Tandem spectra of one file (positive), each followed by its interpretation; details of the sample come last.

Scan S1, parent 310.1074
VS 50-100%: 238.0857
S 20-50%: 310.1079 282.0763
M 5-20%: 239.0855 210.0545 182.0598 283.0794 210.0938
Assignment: Ion formula probably C18H16NO4+. tR 165 s.
Annotated peaks: 182.0598: C12H8NO+ loss of C6H8O3; 210.0545: C13H8NO2+ loss of C5H8O2; 238.0857: C15H12NO2+ loss of C3H4O2; 282.0763: C16H12NO4+ loss of C2H4; 310.1079: C18H16NO4+ (precursor)

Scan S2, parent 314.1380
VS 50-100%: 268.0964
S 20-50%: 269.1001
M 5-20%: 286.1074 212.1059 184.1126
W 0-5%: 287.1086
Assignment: The ion is C18H20NO4+. Likely class: Coumarins and derivatives. tR 332 s.
Annotated peaks: 184.1126: C13H14N+ loss of C5H6O4; 212.1059: C14H14NO+ loss of C4H6O3; 268.0964: C16H14NO3+ loss of C2H6O; 286.1074: C16H16NO4+ loss of C2H4

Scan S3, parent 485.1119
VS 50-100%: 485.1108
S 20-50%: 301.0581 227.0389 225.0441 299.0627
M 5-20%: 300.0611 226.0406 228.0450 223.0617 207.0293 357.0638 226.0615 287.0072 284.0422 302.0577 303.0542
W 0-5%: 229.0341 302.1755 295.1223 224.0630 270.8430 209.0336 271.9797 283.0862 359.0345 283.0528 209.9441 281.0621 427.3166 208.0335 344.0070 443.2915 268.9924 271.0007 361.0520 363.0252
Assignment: The ion is C23H21F3N2NaO3S+. Another ion of the same compound would help confirm this. tR 469 s.
Annotated peaks: 209.9441: C3F3NNaO3S+; 226.0615: C15H9NNa+; 227.0389: C11H6F2N2Na+; 359.0345: C19H10F3O2S+ loss of C4H11N2NaO; 485.1108: C23H21F3N2NaO3S+ (precursor)

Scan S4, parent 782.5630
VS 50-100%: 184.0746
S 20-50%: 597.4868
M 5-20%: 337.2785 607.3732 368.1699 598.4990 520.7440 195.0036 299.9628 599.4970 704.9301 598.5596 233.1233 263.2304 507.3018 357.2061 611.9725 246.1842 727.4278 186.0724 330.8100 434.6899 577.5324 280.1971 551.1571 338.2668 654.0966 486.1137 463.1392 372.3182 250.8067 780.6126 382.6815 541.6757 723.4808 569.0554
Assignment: The ion is C42H82NNaO8P+. Likely class: Glycerophospholipids. Another ion of the same compound would help confirm this. tR 479 s.
Annotated peaks: 184.0746: C12H10NO+; 195.0036: C3H9NaO6P+; 246.1842: C16H24NO+; 338.2668: C18H37NNaO3+; 357.2061: C22H29O4+

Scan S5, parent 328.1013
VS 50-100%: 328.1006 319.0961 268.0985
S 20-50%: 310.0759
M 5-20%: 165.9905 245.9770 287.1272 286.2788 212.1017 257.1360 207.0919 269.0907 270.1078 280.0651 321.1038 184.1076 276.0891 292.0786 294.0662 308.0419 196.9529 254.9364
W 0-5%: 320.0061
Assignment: Unassigned. tR 310 s.

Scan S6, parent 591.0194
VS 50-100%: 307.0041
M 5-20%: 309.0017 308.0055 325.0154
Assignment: The ion is C20H18Cl2N8NaO4S2+. Likely class: Benzene and substituted derivatives. tR 180 s.

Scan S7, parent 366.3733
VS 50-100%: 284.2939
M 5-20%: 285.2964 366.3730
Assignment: The ion is C24H48NO+. tR 579 s.
Structure candidates for C24H47NO [M+H]+, most likely first: 10% N-cyclohexyloctadecanamide, CCCCCCCCCCCCCCCCCC(=O)NC1CCCCC1; 3% N-(3-ethylcyclobutyl)octadecanamide, CCCCCCCCCCCCCCCCCC(=O)NC1CC(CC)C1; 87% none of these
Annotated peaks: 284.2939: C18H38NO+ loss of C6H10; 366.3730: C24H48NO+ (precursor)

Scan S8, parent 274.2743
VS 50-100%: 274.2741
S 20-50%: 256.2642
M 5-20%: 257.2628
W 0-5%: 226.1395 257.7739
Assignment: The ion is C16H36NO2+. tR 316 s.
Annotated peaks: 256.2642: C16H34NO+ loss of H2O; 274.2741: C16H36NO2+ (precursor)

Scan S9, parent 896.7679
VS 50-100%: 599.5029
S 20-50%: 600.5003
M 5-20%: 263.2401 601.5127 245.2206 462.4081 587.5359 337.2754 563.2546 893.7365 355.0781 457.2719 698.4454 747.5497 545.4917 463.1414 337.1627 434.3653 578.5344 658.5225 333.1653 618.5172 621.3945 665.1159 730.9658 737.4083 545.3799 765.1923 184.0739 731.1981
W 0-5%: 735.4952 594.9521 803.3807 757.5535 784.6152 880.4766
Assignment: The ion is C57H102NO6+. Likely class: Glycerolipids. tR 571 s.
Annotated peaks: 337.1627: C18H25O6+; 462.4081: C33H52N+; 545.4917: C36H65O3+; 599.5029: C39H67O4+; 600.5003: C38H66NO4+

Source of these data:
Acquired on: maXis
Run type: standard
Method: C18 reversed phase, ESI, maXis Q-TOF
Data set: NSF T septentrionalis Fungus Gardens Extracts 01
